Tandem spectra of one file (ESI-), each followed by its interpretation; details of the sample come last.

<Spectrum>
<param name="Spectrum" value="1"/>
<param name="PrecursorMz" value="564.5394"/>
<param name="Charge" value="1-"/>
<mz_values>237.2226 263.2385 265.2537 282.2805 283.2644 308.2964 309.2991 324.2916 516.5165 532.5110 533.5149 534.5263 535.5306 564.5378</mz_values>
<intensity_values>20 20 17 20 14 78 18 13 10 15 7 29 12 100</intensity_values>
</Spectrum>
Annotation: [M-H]- of Cer 36:1;O2, C36H71NO3; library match, given at the level the spectrum supports. Sum composition; the individual chains are not resolved. Compound class: ceramide. It comes off at 688 s.
Peaks: 237.2226 = C16H29O-; 263.2385 = C18H31O-; 265.2537 = C18H33O-; 282.2805 = C18H36NO-; 283.2644 = C18H35O2-; 308.2964 = C20H38NO-; 324.2916 = C20H38NO2-; 516.5165 = C35H66NO- (CH4O2 lost); 532.5110 = C35H66NO2- (CH4O lost); 564.5378 = C36H70NO3- (precursor)

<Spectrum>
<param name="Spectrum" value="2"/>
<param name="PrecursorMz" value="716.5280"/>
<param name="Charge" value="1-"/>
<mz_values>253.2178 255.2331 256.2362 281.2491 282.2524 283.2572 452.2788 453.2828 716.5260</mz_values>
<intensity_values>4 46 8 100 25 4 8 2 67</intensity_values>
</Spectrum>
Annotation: phosphatidylethanolamine; PE 16:0_18:1; C39H76NO8P; [M-H]-. It comes off at 646 s.
Peaks: 253.2178 = C16H29O2-; 255.2331 = C16H31O2-; 281.2491 = C18H33O2-; 452.2788 = C21H43NO7P-; 716.5260 = C39H75NO8P- (precursor)

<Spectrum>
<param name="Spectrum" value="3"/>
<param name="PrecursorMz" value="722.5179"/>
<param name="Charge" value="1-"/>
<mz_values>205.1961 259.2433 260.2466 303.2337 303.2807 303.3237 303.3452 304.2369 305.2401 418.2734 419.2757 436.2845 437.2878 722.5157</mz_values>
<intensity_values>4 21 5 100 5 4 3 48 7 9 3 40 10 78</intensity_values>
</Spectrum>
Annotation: C41H73NO7P-; most likely C41H74NO7P as [M-H]-. No structure assigned. Class: Glycerophospholipids. Estimated probability 0.94. It comes off at 627 s.
Peaks: 205.1961 = C15H25-; 259.2433 = C19H31-; 303.2337 = C20H31O2-; 418.2734 = C21H41NO5P-; 436.2845 = C21H43NO6P-; 722.5157 = C41H73NO7P- (precursor)

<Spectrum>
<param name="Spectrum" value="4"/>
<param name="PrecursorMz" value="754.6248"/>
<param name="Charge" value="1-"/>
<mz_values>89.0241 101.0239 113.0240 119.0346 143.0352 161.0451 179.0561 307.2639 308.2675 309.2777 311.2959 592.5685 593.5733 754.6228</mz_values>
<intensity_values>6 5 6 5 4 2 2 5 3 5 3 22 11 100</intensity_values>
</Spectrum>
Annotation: C44H84NO8-; most likely C44H85NO8 as [M-H]-. No structure assigned. Class: Sphingolipids. Estimated probability 0.98. It comes off at 718 s.
Peaks: 89.0241 = C3H5O3-; 101.0239 = C4H5O3-; 113.0240 = C5H5O3-; 119.0346 = C4H7O4-; 143.0352 = C6H7O4-; 161.0451 = C6H9O5-; 179.0561 = C6H11O6-; 307.2639 = C20H35O2-; 309.2777 = C20H37O2-; 311.2959 = C20H39O2-; 592.5685 = C38H74NO3-; 754.6228 = C44H84NO8- (precursor)

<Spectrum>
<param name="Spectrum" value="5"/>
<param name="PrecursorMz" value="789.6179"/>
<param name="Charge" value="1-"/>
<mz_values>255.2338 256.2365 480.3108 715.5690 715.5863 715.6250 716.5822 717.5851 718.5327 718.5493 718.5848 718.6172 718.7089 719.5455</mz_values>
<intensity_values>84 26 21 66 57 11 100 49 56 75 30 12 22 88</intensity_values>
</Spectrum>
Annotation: Ion formula C43H86N2O8P-; adduct and structure open. Estimated probability 0.96. It comes off at 625 s.
Peaks: 255.2338 = C16H31O2-; 480.3108 = C23H47NO7P-; 715.5690 = C41H80O7P- (C2H6N2O lost); 718.5327 = C39H77NO8P- (C4H9N lost); 718.5493 = C43H77NO5P- (H9NO3 lost); 719.5455 = C42H76N2O5P- (CH10O3 lost)

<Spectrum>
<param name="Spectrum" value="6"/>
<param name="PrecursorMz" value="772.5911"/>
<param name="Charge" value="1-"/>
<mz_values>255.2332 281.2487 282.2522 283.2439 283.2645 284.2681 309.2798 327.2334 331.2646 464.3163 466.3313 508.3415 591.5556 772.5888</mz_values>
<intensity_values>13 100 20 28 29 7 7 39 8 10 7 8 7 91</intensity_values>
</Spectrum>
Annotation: Ion formula C43H83NO8P-; adduct and structure open. Class: Glycerophospholipids. Estimated probability 0.91. It comes off at 702 s.
Peaks: 255.2332 = C16H31O2-; 281.2487 = C18H33O2-; 283.2439 = C21H31-; 283.2645 = C18H35O2-; 309.2798 = C20H37O2-; 331.2646 = C22H35O2-; 464.3163 = C23H47NO6P-; 466.3313 = C23H49NO6P-; 508.3415 = C25H51NO7P-; 591.5556 = C42H71O-; 772.5888 = C43H83NO8P- (precursor)

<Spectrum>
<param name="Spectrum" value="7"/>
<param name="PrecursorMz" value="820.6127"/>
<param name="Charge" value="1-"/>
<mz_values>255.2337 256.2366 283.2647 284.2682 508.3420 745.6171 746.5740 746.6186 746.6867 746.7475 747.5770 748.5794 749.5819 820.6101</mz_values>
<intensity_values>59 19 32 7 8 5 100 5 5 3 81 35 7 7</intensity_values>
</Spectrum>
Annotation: Level 3: PC 16:0_18:0 | C42H84NO8P | [M+CH3COO]-. It comes off at 694 s.
Peaks: 255.2337 = C16H31O2-; 283.2647 = C18H35O2-; 508.3420 = C25H51NO7P-; 820.6101 = C44H87NO10P- (precursor)

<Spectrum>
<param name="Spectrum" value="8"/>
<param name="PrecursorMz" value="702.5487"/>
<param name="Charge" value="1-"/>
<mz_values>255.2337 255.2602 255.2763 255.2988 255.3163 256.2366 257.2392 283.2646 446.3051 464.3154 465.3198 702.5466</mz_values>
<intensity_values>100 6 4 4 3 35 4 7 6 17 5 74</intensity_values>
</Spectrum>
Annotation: C39H77NO7P-; most likely C39H78NO7P as [M-H]-. No structure assigned. Class: Glycerophospholipids. Estimated probability 0.94. It comes off at 761 s.
Peaks: 255.2337 = C16H31O2-; 283.2646 = C18H35O2-; 446.3051 = C23H45NO5P-; 464.3154 = C23H47NO6P-; 702.5466 = C39H77NO7P- (precursor)

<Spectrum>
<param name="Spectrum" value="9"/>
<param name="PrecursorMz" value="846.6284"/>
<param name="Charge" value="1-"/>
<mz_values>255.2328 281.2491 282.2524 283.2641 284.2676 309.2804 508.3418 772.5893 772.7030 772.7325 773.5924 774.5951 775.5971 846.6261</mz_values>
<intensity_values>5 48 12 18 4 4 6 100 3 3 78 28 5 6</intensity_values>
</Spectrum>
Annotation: Head-group and chain ions give phosphatidylcholine: PC 18:0_18:1, C44H86NO8P, [M+CH3COO]-. It comes off at 703 s.
Peaks: 255.2328 = C16H31O2-; 281.2491 = C18H33O2-; 283.2641 = C18H35O2-; 508.3418 = C25H51NO7P-; 846.6261 = C46H89NO10P- (precursor)

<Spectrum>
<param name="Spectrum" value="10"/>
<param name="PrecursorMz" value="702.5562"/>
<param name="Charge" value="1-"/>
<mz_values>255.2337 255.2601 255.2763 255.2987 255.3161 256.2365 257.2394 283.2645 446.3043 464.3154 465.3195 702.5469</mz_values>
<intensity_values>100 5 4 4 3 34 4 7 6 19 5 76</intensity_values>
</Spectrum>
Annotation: C39H77NO7P-; most likely C39H78NO7P as [M-H]-. No structure assigned. Class: Glycerophospholipids. Estimated probability 0.94. It comes off at 760 s.
Peaks: 255.2337 = C16H31O2-; 283.2645 = C18H35O2-; 446.3043 = C23H45NO5P-; 464.3154 = C23H47NO6P-; 702.5469 = C39H77NO7P- (precursor)

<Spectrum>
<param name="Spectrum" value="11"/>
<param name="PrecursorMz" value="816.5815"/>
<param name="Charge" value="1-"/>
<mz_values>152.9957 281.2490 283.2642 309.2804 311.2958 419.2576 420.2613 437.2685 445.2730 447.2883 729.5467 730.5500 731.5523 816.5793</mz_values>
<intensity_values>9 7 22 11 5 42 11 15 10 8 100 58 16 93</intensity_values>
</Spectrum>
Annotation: Lipid: PS 38:1 (C44H84NO10P, [M-H]-). It comes off at 666 s.
Peaks: 152.9957 = C3H6O5P-; 281.2490 = C18H33O2-; 283.2642 = C18H35O2-; 309.2804 = C20H37O2-; 311.2958 = C20H39O2-; 816.5793 = C44H83NO10P- (precursor)

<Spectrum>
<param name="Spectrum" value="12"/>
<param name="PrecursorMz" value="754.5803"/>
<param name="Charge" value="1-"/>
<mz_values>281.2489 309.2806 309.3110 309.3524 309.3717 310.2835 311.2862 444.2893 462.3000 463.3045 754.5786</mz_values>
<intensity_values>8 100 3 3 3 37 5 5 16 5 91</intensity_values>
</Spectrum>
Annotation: C43H81NO7P-; most likely C43H82NO7P as [M-H]-. No structure assigned. Class: Glycerophospholipids. Estimated probability 0.98. It comes off at 776 s.
Peaks: 281.2489 = C18H33O2-; 309.2806 = C20H37O2-; 444.2893 = C23H43NO5P-; 462.3000 = C23H45NO6P-; 754.5786 = C43H81NO7P- (precursor)

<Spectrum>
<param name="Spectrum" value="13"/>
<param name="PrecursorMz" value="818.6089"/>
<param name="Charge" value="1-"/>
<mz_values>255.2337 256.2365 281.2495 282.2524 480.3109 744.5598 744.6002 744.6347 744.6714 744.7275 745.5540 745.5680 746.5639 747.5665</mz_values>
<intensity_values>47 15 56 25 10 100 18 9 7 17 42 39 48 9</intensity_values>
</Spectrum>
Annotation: Level 4: C41H82N3O7P | [M+CH3COO]-. It comes off at 632 s.
Peaks: 255.2337 = C16H31O2-; 281.2495 = C18H33O2-; 480.3109 = C23H47NO7P-; 745.5540 = C40H78N2O8P- (C3H7NO lost)

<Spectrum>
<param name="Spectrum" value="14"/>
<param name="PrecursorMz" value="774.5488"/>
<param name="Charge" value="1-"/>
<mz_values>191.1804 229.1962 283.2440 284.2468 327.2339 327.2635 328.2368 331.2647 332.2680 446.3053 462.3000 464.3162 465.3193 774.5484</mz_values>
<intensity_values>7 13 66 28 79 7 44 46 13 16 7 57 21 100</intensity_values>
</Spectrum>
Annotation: [M-H]- of C45H78NO7P. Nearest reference: PE O-40:7; the fit is partial. Belongs to ether phosphatidylethanolamine. It comes off at 689 s.
Peaks: 229.1962 = C17H25-; 283.2440 = C21H31-; 446.3053 = C23H45NO5P-; 774.5484 = C45H77NO7P- (precursor)

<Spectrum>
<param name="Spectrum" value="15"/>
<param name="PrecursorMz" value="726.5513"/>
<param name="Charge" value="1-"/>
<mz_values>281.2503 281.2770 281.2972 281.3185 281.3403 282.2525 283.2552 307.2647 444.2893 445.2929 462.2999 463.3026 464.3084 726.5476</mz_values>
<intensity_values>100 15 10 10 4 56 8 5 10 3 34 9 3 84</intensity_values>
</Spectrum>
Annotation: [M-H]- of PE O-36:3, C41H78NO7P. Estimated probability 0.91. It comes off at 694 s.
Peaks: 281.2503 = C18H33O2-; 307.2647 = C20H35O2-; 444.2893 = C23H43NO5P-; 462.2999 = C23H45NO6P-; 726.5476 = C41H77NO7P- (precursor)

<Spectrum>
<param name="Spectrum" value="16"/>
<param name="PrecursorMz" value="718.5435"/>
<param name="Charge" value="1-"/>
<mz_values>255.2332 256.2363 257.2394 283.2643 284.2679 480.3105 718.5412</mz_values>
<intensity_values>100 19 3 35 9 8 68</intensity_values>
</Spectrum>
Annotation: [M-H]- of PE 16:0_18:0, C39H78NO8P (rule-based lipid annotation). It comes off at 708 s.
Peaks: 255.2332 = C16H31O2-; 283.2643 = C18H35O2-; 480.3105 = C23H47NO7P-; 718.5412 = C39H77NO8P- (precursor)

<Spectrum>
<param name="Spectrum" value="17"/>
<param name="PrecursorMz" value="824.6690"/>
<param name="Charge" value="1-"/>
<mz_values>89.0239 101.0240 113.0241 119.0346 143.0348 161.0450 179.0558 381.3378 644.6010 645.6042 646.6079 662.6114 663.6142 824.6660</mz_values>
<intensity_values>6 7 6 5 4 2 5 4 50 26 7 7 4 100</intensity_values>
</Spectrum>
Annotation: C48H90NO9-; most likely C48H91NO9 as [M-H]-. No structure assigned. Estimated probability 0.97. It comes off at 782 s.
Peaks: 89.0239 = C3H5O3-; 101.0240 = C4H5O3-; 113.0241 = C5H5O3-; 119.0346 = C4H7O4-; 143.0348 = C6H7O4-; 161.0450 = C6H9O5-; 179.0558 = C6H11O6-; 381.3378 = C24H45O3-; 644.6010 = C42H78NO3-; 662.6114 = C42H80NO4-; 663.6142 = C46H79O2-; 824.6660 = C48H90NO9- (precursor)

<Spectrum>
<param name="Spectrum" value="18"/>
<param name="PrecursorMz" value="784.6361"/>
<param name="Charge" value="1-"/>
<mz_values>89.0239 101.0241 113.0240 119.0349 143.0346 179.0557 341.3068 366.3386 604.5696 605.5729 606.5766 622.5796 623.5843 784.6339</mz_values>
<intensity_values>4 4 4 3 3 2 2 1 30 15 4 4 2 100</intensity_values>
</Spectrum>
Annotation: C45H86NO9-; most likely C45H87NO9 as [M-H]-. No structure assigned. Class: Fatty Acyls. Estimated probability 0.97. It comes off at 737 s.
Peaks: 89.0239 = C3H5O3-; 101.0241 = C4H5O3-; 113.0240 = C5H5O3-; 119.0349 = C4H7O4-; 143.0346 = C6H7O4-; 179.0557 = C6H11O6-; 341.3068 = C21H41O3-; 604.5696 = C39H74NO3-; 622.5796 = C39H76NO4-; 784.6339 = C45H86NO9- (precursor)

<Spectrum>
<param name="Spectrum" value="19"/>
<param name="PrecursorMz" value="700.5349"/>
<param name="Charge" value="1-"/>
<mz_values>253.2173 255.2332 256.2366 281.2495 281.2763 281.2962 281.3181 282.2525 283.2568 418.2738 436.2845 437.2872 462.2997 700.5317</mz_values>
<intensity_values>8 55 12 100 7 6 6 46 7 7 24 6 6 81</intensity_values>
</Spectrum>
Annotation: C39H75NO7P-; most likely C39H76NO7P as [M-H]-. No structure assigned. Class: Glycerophospholipids. Estimated probability 0.94. It comes off at 683 s.
Peaks: 253.2173 = C16H29O2-; 255.2332 = C16H31O2-; 281.2495 = C18H33O2-; 418.2738 = C21H41NO5P-; 436.2845 = C21H43NO6P-; 462.2997 = C23H45NO6P-; 700.5317 = C39H75NO7P- (precursor)

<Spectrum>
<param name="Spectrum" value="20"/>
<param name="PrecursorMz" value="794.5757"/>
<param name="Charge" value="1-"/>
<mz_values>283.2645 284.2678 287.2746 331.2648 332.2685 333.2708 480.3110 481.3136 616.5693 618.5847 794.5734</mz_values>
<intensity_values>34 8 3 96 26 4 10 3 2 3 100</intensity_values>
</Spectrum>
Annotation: phosphatidylethanolamine; PE 18:0_22:4; C45H82NO8P; [M-H]-. It comes off at 721 s.
Peaks: 283.2645 = C18H35O2-; 331.2648 = C22H35O2-; 480.3110 = C23H47NO7P-; 794.5734 = C45H81NO8P- (precursor)
